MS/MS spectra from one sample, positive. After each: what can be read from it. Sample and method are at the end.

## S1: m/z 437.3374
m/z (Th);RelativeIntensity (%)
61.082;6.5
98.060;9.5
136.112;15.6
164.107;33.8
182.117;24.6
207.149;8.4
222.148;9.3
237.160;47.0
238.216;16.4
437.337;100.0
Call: Composition C25H45N2O4+; not identified further. Confidence 0.98. RT = 4.6 min.
Fragment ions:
- 98.060 = C5H8NO+
- 136.112 = C9H14N+
- 164.107 = C10H14NO+
- 182.117 = C10H16NO2+
- 207.149 = C12H19N2O+
- 237.160 = C13H21N2O2+
- 238.216 = C15H28NO+ (C10H17NO3 lost)
- 437.337 = precursor

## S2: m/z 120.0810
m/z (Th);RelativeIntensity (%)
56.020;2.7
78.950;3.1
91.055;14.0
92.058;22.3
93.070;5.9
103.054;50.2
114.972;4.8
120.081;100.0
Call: Composition C8H10N+; not identified further. May be an in-source fragment. Confidence 1.00. RT = 4.6 min.
Fragment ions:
- 91.055 = C7H7+ (CH3N lost)
- 93.070 = C7H9+ (HCN lost)
- 103.054 = C8H7+ (NH3 lost)
- 120.081 = precursor

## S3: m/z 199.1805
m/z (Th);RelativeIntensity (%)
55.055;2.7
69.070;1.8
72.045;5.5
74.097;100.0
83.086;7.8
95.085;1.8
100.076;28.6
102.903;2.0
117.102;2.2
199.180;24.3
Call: C11H23N2O+; most likely C11H22N2O as [M+H]+. No structure assigned. Confidence 0.96. RT = 4.6 min.
Candidates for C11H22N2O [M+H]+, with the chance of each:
- 3-cyclohexyl-1,1-diethylurea, CCN(CC)C(=O)NC1CCCCC1, p=0.20
- none of these, p=0.80
Fragment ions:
- 72.045 = C3H6NO+ (C8H17N lost)
- 74.097 = C4H12N+ (C7H11NO lost)
- 83.086 = C6H11+ (C5H12N2O lost)
- 100.076 = C5H10NO+ (C6H13N lost)
- 199.180 = precursor

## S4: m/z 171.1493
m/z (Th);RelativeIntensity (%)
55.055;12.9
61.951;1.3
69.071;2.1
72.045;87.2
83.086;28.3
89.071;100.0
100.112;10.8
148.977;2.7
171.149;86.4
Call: C9H19N2O+; most likely C9H18N2O as [M+H]+. No structure assigned. Confidence 0.90. RT = 4.6 min.
Candidates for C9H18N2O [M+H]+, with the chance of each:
- 3-Cyclohexyl-1,1-dimethylurea, CN(C)C(=O)NC1CCCCC1, p=0.28
- none of these, p=0.72
Fragment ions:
- 55.055 = C4H7+ (C5H12N2O lost)
- 72.045 = C3H6NO+ (C6H13N lost)
- 83.086 = C6H11+ (C3H8N2O lost)
- 89.071 = C3H9N2O+ (C6H10 lost)
- 100.112 = C6H14N+ (C3H5NO lost)
- 171.149 = precursor

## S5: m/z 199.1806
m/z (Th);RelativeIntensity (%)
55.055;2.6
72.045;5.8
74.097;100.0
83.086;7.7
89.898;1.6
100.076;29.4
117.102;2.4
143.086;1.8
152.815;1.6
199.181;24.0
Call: C11H23N2O+; most likely C11H22N2O as [M+H]+. No structure assigned. Confidence 0.96. RT = 4.7 min.
Candidates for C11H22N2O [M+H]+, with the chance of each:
- 3-cyclohexyl-1,1-diethylurea, CCN(CC)C(=O)NC1CCCCC1, p=0.20
- none of these, p=0.80
Fragment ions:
- 72.045 = C3H6NO+ (C8H17N lost)
- 74.097 = C4H12N+ (C7H11NO lost)
- 83.086 = C6H11+ (C5H12N2O lost)
- 100.076 = C5H10NO+ (C6H13N lost)
- 199.181 = precursor

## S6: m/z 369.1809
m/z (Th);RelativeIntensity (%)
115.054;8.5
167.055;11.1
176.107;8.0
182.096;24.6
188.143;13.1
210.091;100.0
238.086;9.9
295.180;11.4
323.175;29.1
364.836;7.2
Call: C21H25N2O4+; most likely C21H24N2O4 as [M+H]+. No structure assigned. Confidence 0.97. RT = 4.8 min.
Fragment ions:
- 115.054 = C9H7+
- 176.107 = C11H14NO+ (C10H11NO3 lost)
- 182.096 = C13H12N+ (C8H13NO4 lost)
- 188.143 = C13H18N+ (C8H7NO4 lost)
- 210.091 = C14H12NO+ (C7H13NO3 lost)
- 238.086 = C15H12NO2+ (C6H13NO2 lost)
- 295.180 = C19H23N2O+ (C2H2O3 lost)
- 323.175 = C20H23N2O2+ (CH2O2 lost)

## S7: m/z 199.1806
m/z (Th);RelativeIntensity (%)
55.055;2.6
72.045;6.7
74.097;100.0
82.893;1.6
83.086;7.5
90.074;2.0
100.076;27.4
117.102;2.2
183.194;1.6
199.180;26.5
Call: C11H23N2O+; most likely C11H22N2O as [M+H]+. No structure assigned. Confidence 0.96. RT = 4.8 min.
Candidates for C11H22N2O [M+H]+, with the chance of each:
- 3-cyclohexyl-1,1-diethylurea, CCN(CC)C(=O)NC1CCCCC1, p=0.20
- none of these, p=0.80
Fragment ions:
- 72.045 = C3H6NO+ (C8H17N lost)
- 74.097 = C4H12N+ (C7H11NO lost)
- 83.086 = C6H11+ (C5H12N2O lost)
- 100.076 = C5H10NO+ (C6H13N lost)
- 199.180 = precursor

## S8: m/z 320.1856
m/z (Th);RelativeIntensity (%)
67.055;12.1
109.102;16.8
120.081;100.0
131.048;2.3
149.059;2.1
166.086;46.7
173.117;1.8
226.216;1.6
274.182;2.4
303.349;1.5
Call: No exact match. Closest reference: 3-hydroxynonanoyl phenylalanine, CCCCCCC(O)CC(=O)NC(Cc1ccccc1)C(=O)O ([M+H]+ 322.2013), shifted by -2.0157 (-H2). So [M+H]+ of C18H25NO4. Probably two fewer hydrogens (one more ring or double bond); the site is not known. Treat the relationship as a lead only. RT = 4.8 min.
Fragment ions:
- 67.055 = C5H7+
- 109.102 = C8H13+
- 120.081 = C8H10N+
- 131.048 = C9H7O+ (C9H19NO3 lost)
- 149.059 = C9H9O2+ (C9H17NO2 lost)
- 166.086 = C9H12NO2+ (C9H14O2 lost)

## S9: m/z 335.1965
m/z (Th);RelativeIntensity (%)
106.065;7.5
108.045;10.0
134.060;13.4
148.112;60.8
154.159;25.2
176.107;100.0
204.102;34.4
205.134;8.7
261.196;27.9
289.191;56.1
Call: C18H27N2O4+; most likely C18H26N2O4 as [M+H]+. No structure assigned. Confidence 0.86. RT = 4.8 min.
Fragment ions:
- 106.065 = C7H8N+
- 108.045 = C6H6NO+
- 134.060 = C8H8NO+
- 148.112 = C10H14N+ (C8H13NO4 lost)
- 154.159 = C10H20N+ (C8H7NO4 lost)
- 176.107 = C11H14NO+ (C7H13NO3 lost)
- 204.102 = C12H14NO2+ (C6H13NO2 lost)
- 205.134 = C12H17N2O+ (C6H10O3 lost)
- 289.191 = C17H25N2O2+ (CH2O2 lost)

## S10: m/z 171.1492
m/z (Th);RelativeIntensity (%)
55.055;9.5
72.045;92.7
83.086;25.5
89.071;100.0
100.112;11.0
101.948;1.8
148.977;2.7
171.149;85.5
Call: C9H19N2O+; most likely C9H18N2O as [M+H]+. No structure assigned. Confidence 0.90. RT = 4.8 min.
Candidates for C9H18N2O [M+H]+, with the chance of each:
- 3-Cyclohexyl-1,1-dimethylurea, CN(C)C(=O)NC1CCCCC1, p=0.28
- none of these, p=0.72
Fragment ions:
- 55.055 = C4H7+ (C5H12N2O lost)
- 72.045 = C3H6NO+ (C6H13N lost)
- 83.086 = C6H11+ (C3H8N2O lost)
- 89.071 = C3H9N2O+ (C6H10 lost)
- 100.112 = C6H14N+ (C3H5NO lost)
- 171.149 = precursor

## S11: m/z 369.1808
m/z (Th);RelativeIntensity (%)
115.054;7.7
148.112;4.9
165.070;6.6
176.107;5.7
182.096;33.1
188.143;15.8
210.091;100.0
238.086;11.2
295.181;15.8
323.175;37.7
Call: C21H25N2O4+; most likely C21H24N2O4 as [M+H]+. No structure assigned. Confidence 0.98. RT = 4.8 min.
Fragment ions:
- 115.054 = C9H7+
- 148.112 = C10H14N+
- 165.070 = C13H9+
- 176.107 = C11H14NO+ (C10H11NO3 lost)
- 182.096 = C13H12N+ (C8H13NO4 lost)
- 188.143 = C13H18N+ (C8H7NO4 lost)
- 210.091 = C14H12NO+ (C7H13NO3 lost)
- 238.086 = C15H12NO2+ (C6H13NO2 lost)
- 295.181 = C19H23N2O+ (C2H2O3 lost)

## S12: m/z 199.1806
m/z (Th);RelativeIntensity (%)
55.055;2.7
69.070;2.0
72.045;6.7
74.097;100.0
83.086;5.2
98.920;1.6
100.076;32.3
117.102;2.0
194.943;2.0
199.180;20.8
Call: C11H23N2O+; most likely C11H22N2O as [M+H]+. No structure assigned. Likely class: Organic carbonic acids and derivatives. Confidence 0.96. RT = 4.9 min.
Candidates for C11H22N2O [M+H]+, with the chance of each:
- 3-cyclohexyl-1,1-diethylurea, CCN(CC)C(=O)NC1CCCCC1, p=0.20
- none of these, p=0.80
Fragment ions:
- 72.045 = C3H6NO+ (C8H17N lost)
- 74.097 = C4H12N+ (C7H11NO lost)
- 83.086 = C6H11+ (C5H12N2O lost)
- 100.076 = C5H10NO+ (C6H13N lost)
- 199.180 = precursor

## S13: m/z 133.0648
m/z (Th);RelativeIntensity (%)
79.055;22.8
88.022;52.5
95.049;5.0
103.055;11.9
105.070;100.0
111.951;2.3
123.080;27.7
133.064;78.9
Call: Composition C9H9O+; not identified further. Confidence 1.00. RT = 4.9 min.
Fragment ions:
- 79.055 = C6H7+ (C3H2O lost)
- 95.049 = C6H7O+ (C3H2 lost)
- 103.055 = C8H7+ (CH2O lost)
- 105.070 = C8H9+ (CO lost)
- 133.064 = precursor

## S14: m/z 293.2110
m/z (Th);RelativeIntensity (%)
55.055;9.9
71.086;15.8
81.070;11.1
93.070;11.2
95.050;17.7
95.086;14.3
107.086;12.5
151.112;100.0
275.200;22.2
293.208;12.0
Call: Composition C18H29O3+; not identified further. Confidence 1.00. RT = 4.9 min.
Fragment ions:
- 55.055 = C4H7+
- 71.086 = C5H11+
- 81.070 = C6H9+
- 93.070 = C7H9+
- 95.050 = C6H7O+ (C12H22O2 lost)
- 95.086 = C7H11+ (C11H18O3 lost)
- 107.086 = C8H11+ (C10H18O3 lost)
- 151.112 = C10H15O+ (C8H14O2 lost)
- 293.208 = precursor

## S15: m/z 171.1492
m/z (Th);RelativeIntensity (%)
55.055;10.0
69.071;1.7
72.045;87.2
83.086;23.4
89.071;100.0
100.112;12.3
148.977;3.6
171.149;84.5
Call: C9H19N2O+; most likely C9H18N2O as [M+H]+. No structure assigned. Confidence 0.90. RT = 4.9 min.
Candidates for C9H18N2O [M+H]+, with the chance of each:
- 3-Cyclohexyl-1,1-dimethylurea, CN(C)C(=O)NC1CCCCC1, p=0.28
- none of these, p=0.72
Fragment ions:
- 55.055 = C4H7+ (C5H12N2O lost)
- 72.045 = C3H6NO+ (C6H13N lost)
- 83.086 = C6H11+ (C3H8N2O lost)
- 89.071 = C3H9N2O+ (C6H10 lost)
- 100.112 = C6H14N+ (C3H5NO lost)
- 171.149 = precursor

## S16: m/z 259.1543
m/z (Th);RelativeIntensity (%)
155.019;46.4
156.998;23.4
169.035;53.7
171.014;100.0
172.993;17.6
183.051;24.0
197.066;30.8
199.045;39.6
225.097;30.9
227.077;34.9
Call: Unassigned. RT = 4.9 min

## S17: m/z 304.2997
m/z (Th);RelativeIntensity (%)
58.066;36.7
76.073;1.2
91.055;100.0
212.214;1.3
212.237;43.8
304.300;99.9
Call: Benzododecinium, CCCCCCCCCCCC[N+](C)(C)Cc1ccccc1 or a close isomer (C21H38N, [M]+). Confidence 0.97. RT = 4.9 min.
Candidates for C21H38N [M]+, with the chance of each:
- Benzododecinium, CCCCCCCCCCCC[N+](C)(C)Cc1ccccc1, p=0.97
- none of these, p=0.03
Fragment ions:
- 58.066 = C3H8N+
- 91.055 = C7H7+
- 212.237 = C14H30N+ (C7H8 lost)
- 304.300 = precursor

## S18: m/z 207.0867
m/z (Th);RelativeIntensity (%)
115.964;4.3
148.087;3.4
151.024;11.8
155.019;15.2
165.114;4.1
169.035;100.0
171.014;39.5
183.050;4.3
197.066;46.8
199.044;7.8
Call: Unassigned. RT = 4.9 min

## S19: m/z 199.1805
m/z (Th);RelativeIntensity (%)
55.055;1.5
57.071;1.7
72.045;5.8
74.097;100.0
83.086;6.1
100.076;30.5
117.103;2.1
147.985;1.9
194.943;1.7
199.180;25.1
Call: C11H23N2O+; most likely C11H22N2O as [M+H]+. No structure assigned. Confidence 0.96. RT = 5.0 min.
Candidates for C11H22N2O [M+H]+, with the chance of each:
- 3-cyclohexyl-1,1-diethylurea, CCN(CC)C(=O)NC1CCCCC1, p=0.20
- none of these, p=0.80
Fragment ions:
- 72.045 = C3H6NO+ (C8H17N lost)
- 74.097 = C4H12N+ (C7H11NO lost)
- 83.086 = C6H11+ (C5H12N2O lost)
- 100.076 = C5H10NO+ (C6H13N lost)
- 199.180 = precursor

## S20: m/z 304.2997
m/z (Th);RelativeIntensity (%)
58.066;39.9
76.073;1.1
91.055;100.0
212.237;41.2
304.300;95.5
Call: Benzododecinium, CCCCCCCCCCCC[N+](C)(C)Cc1ccccc1 or a close isomer (C21H38N, [M]+). Confidence 0.97. RT = 5.0 min.
Candidates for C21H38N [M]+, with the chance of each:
- Benzododecinium, CCCCCCCCCCCC[N+](C)(C)Cc1ccccc1, p=0.97
- none of these, p=0.03
Fragment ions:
- 58.066 = C3H8N+
- 91.055 = C7H7+
- 212.237 = C14H30N+ (C7H8 lost)
- 304.300 = precursor

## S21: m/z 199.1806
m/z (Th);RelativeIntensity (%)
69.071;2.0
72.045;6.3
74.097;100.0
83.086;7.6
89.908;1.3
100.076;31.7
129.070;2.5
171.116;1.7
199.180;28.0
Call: C11H23N2O+; most likely C11H22N2O as [M+H]+. No structure assigned. Confidence 0.96. RT = 5.0 min.
Candidates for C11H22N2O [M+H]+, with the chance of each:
- 3-cyclohexyl-1,1-diethylurea, CCN(CC)C(=O)NC1CCCCC1, p=0.20
- none of these, p=0.80
Fragment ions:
- 72.045 = C3H6NO+ (C8H17N lost)
- 74.097 = C4H12N+ (C7H11NO lost)
- 83.086 = C6H11+ (C5H12N2O lost)
- 100.076 = C5H10NO+ (C6H13N lost)
- 199.180 = precursor

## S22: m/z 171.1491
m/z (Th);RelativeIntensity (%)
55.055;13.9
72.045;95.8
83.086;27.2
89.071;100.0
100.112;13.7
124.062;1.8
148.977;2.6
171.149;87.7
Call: C9H19N2O+; most likely C9H18N2O as [M+H]+. No structure assigned. Confidence 0.90. RT = 5.1 min.
Candidates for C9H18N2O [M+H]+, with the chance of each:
- 3-Cyclohexyl-1,1-dimethylurea, CN(C)C(=O)NC1CCCCC1, p=0.28
- none of these, p=0.72
Fragment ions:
- 55.055 = C4H7+ (C5H12N2O lost)
- 72.045 = C3H6NO+ (C6H13N lost)
- 83.086 = C6H11+ (C3H8N2O lost)
- 89.071 = C3H9N2O+ (C6H10 lost)
- 100.112 = C6H14N+ (C3H5NO lost)
- 171.149 = precursor

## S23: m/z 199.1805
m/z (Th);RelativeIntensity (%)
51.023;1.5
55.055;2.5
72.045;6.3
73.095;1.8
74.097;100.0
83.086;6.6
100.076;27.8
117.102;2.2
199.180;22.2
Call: C11H23N2O+; most likely C11H22N2O as [M+H]+. No structure assigned. Confidence 0.96. RT = 5.1 min.
Candidates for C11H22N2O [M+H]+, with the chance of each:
- 3-cyclohexyl-1,1-diethylurea, CCN(CC)C(=O)NC1CCCCC1, p=0.20
- none of these, p=0.80
Fragment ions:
- 72.045 = C3H6NO+ (C8H17N lost)
- 74.097 = C4H12N+ (C7H11NO lost)
- 83.086 = C6H11+ (C5H12N2O lost)
- 100.076 = C5H10NO+ (C6H13N lost)
- 199.180 = precursor

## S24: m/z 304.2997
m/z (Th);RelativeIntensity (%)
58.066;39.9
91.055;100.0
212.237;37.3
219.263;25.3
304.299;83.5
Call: Benzododecinium, CCCCCCCCCCCC[N+](C)(C)Cc1ccccc1 or a close isomer (C21H38N, [M]+). Confidence 0.96. RT = 5.2 min.
Candidates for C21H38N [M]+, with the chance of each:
- Benzododecinium, CCCCCCCCCCCC[N+](C)(C)Cc1ccccc1, p=0.96
- none of these, p=0.04
Fragment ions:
- 58.066 = C3H8N+
- 91.055 = C7H7+
- 212.237 = C14H30N+ (C7H8 lost)
- 304.299 = precursor

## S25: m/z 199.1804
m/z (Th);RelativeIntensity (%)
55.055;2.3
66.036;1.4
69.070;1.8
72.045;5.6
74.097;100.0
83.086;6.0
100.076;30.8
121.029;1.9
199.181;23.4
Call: C11H23N2O+; most likely C11H22N2O as [M+H]+. No structure assigned. Confidence 0.96. RT = 5.2 min.
Candidates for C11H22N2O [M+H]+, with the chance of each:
- 3-cyclohexyl-1,1-diethylurea, CCN(CC)C(=O)NC1CCCCC1, p=0.20
- none of these, p=0.80
Fragment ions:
- 72.045 = C3H6NO+ (C8H17N lost)
- 74.097 = C4H12N+ (C7H11NO lost)
- 83.086 = C6H11+ (C5H12N2O lost)
- 100.076 = C5H10NO+ (C6H13N lost)
- 199.181 = precursor

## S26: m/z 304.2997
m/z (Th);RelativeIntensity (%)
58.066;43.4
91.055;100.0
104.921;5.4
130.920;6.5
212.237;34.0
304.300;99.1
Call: Benzododecinium, CCCCCCCCCCCC[N+](C)(C)Cc1ccccc1 or a close isomer (C21H38N, [M]+). Confidence 0.97. RT = 5.3 min.
Candidates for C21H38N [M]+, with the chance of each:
- Benzododecinium, CCCCCCCCCCCC[N+](C)(C)Cc1ccccc1, p=0.97
- none of these, p=0.03
Fragment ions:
- 58.066 = C3H8N+
- 91.055 = C7H7+
- 212.237 = C14H30N+ (C7H8 lost)
- 304.300 = precursor

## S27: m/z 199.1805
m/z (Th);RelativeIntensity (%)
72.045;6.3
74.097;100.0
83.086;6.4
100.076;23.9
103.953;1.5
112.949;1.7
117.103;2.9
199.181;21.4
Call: C11H23N2O+; most likely C11H22N2O as [M+H]+. No structure assigned. Confidence 0.96. RT = 5.3 min.
Candidates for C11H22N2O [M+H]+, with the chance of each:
- 3-cyclohexyl-1,1-diethylurea, CCN(CC)C(=O)NC1CCCCC1, p=0.20
- none of these, p=0.80
Fragment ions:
- 72.045 = C3H6NO+ (C8H17N lost)
- 74.097 = C4H12N+ (C7H11NO lost)
- 83.086 = C6H11+ (C5H12N2O lost)
- 100.076 = C5H10NO+ (C6H13N lost)
- 199.181 = precursor

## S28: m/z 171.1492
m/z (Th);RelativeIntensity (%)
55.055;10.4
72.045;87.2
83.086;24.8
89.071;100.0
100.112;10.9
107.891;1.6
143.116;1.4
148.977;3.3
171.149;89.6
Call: C9H19N2O+; most likely C9H18N2O as [M+H]+. No structure assigned. Confidence 0.90. RT = 5.4 min.
Candidates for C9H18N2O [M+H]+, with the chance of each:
- 3-Cyclohexyl-1,1-dimethylurea, CN(C)C(=O)NC1CCCCC1, p=0.28
- none of these, p=0.72
Fragment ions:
- 55.055 = C4H7+ (C5H12N2O lost)
- 72.045 = C3H6NO+ (C6H13N lost)
- 83.086 = C6H11+ (C3H8N2O lost)
- 89.071 = C3H9N2O+ (C6H10 lost)
- 100.112 = C6H14N+ (C3H5NO lost)
- 171.149 = precursor

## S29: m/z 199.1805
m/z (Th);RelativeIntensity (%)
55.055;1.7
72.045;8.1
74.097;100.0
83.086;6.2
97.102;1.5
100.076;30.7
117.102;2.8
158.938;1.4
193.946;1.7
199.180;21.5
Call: C11H23N2O+; most likely C11H22N2O as [M+H]+. No structure assigned. Confidence 0.96. RT = 5.4 min.
Candidates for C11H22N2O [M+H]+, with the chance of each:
- 3-cyclohexyl-1,1-diethylurea, CCN(CC)C(=O)NC1CCCCC1, p=0.20
- none of these, p=0.80
Fragment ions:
- 72.045 = C3H6NO+ (C8H17N lost)
- 74.097 = C4H12N+ (C7H11NO lost)
- 83.086 = C6H11+ (C5H12N2O lost)
- 100.076 = C5H10NO+ (C6H13N lost)
- 199.180 = precursor

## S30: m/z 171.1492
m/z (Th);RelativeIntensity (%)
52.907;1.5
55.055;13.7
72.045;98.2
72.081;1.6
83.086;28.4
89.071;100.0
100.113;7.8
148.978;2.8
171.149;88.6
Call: C9H19N2O+; most likely C9H18N2O as [M+H]+. No structure assigned. Confidence 0.90. RT = 5.4 min.
Candidates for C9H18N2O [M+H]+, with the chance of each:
- 3-Cyclohexyl-1,1-dimethylurea, CN(C)C(=O)NC1CCCCC1, p=0.28
- none of these, p=0.72
Fragment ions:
- 55.055 = C4H7+ (C5H12N2O lost)
- 72.045 = C3H6NO+ (C6H13N lost)
- 83.086 = C6H11+ (C3H8N2O lost)
- 89.071 = C3H9N2O+ (C6H10 lost)
- 100.113 = C6H14N+ (C3H5NO lost)
- 171.149 = precursor

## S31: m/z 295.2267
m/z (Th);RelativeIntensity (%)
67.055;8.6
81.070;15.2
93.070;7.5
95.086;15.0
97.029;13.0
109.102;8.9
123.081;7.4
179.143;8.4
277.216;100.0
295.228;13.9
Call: Level 3: related to the [M+H]+ ion of 5-[(8aS)-2,5,5,8a-tetramethyl-3-oxo-4a,6,7,8-tetrahydro-4H-naphthalen-1-yl]-3-methylpentanoic acid, CC(CC=C1C(C)C(=O)CC2C(C)(C)CCCC12C)CC(=O)O, with -C2H2 (-26.0157 Da). So [M+H]+ of C18H30O3. The link is tentative. RT = 5.4 min.
Fragment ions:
- 67.055 = C5H7+
- 81.070 = C6H9+
- 93.070 = C7H9+
- 95.086 = C7H11+
- 109.102 = C8H13+ (C10H18O3 lost)
- 179.143 = C12H19O+ (C6H12O2 lost)
- 277.216 = C18H29O2+ (H2O lost)
- 295.228 = precursor

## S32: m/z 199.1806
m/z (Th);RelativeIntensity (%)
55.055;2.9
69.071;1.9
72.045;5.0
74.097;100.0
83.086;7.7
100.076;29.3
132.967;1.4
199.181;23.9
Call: C11H23N2O+; most likely C11H22N2O as [M+H]+. No structure assigned. Likely class: Organic carbonic acids and derivatives. Confidence 0.96. RT = 5.5 min.
Candidates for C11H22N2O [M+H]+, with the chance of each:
- 3-cyclohexyl-1,1-diethylurea, CCN(CC)C(=O)NC1CCCCC1, p=0.20
- none of these, p=0.80
Fragment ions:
- 72.045 = C3H6NO+ (C8H17N lost)
- 74.097 = C4H12N+ (C7H11NO lost)
- 83.086 = C6H11+ (C5H12N2O lost)
- 100.076 = C5H10NO+ (C6H13N lost)
- 199.181 = precursor

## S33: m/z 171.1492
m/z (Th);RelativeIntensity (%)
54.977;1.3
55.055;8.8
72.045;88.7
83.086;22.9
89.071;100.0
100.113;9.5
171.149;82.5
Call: C9H19N2O+; most likely C9H18N2O as [M+H]+. No structure assigned. Confidence 0.90. RT = 5.5 min.
Candidates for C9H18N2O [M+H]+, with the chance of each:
- 3-Cyclohexyl-1,1-dimethylurea, CN(C)C(=O)NC1CCCCC1, p=0.28
- none of these, p=0.72
Fragment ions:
- 55.055 = C4H7+ (C5H12N2O lost)
- 72.045 = C3H6NO+ (C6H13N lost)
- 83.086 = C6H11+ (C3H8N2O lost)
- 89.071 = C3H9N2O+ (C6H10 lost)
- 100.113 = C6H14N+ (C3H5NO lost)
- 171.149 = precursor

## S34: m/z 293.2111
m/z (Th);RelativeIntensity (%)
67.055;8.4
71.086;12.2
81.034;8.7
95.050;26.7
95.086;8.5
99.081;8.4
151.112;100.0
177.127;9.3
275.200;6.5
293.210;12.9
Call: Composition C18H29O3+; not identified further. Confidence 1.00. RT = 5.5 min.
Fragment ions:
- 67.055 = C5H7+
- 71.086 = C5H11+
- 81.034 = C5H5O+
- 95.050 = C6H7O+ (C12H22O2 lost)
- 95.086 = C7H11+ (C11H18O3 lost)
- 99.081 = C6H11O+ (C12H18O2 lost)
- 151.112 = C10H15O+ (C8H14O2 lost)
- 177.127 = C12H17O+ (C6H12O2 lost)
- 275.200 = C18H27O2+ (H2O lost)
- 293.210 = precursor

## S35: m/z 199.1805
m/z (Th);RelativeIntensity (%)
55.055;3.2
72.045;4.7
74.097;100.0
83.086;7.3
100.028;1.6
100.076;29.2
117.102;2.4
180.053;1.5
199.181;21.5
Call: C11H23N2O+; most likely C11H22N2O as [M+H]+. No structure assigned. Confidence 0.96. RT = 5.6 min.
Candidates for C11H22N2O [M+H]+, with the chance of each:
- 3-cyclohexyl-1,1-diethylurea, CCN(CC)C(=O)NC1CCCCC1, p=0.20
- none of these, p=0.80
Fragment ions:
- 72.045 = C3H6NO+ (C8H17N lost)
- 74.097 = C4H12N+ (C7H11NO lost)
- 83.086 = C6H11+ (C5H12N2O lost)
- 100.076 = C5H10NO+ (C6H13N lost)
- 199.181 = precursor

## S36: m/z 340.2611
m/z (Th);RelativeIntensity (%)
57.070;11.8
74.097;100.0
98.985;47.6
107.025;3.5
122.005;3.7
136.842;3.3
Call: No confident match or formula. RT = 5.6 min

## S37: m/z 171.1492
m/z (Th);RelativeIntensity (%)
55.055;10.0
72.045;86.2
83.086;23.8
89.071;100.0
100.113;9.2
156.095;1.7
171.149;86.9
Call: C9H19N2O+; most likely C9H18N2O as [M+H]+. No structure assigned. Confidence 0.90. RT = 5.6 min.
Candidates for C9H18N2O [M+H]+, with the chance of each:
- 3-Cyclohexyl-1,1-dimethylurea, CN(C)C(=O)NC1CCCCC1, p=0.28
- none of these, p=0.72
Fragment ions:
- 55.055 = C4H7+ (C5H12N2O lost)
- 72.045 = C3H6NO+ (C6H13N lost)
- 83.086 = C6H11+ (C3H8N2O lost)
- 89.071 = C3H9N2O+ (C6H10 lost)
- 100.113 = C6H14N+ (C3H5NO lost)
- 171.149 = precursor

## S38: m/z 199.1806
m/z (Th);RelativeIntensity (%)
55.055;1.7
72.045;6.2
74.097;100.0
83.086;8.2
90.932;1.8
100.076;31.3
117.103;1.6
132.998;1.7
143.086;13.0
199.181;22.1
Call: C11H23N2O+; most likely C11H22N2O as [M+H]+. No structure assigned. Likely class: Organic carbonic acids and derivatives. Confidence 0.95. RT = 5.6 min.
Candidates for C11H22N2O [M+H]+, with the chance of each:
- 3-cyclohexyl-1,1-diethylurea, CCN(CC)C(=O)NC1CCCCC1, p=0.20
- none of these, p=0.80
Fragment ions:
- 72.045 = C3H6NO+ (C8H17N lost)
- 74.097 = C4H12N+ (C7H11NO lost)
- 83.086 = C6H11+ (C5H12N2O lost)
- 100.076 = C5H10NO+ (C6H13N lost)
- 199.181 = precursor

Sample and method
The study covers: Botrytis cinerea, Bacillus subtilis
Instrument: Q Exactive HF
Sample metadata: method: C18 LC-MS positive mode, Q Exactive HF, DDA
Data set: Botrytis-Bacillus - Interaction
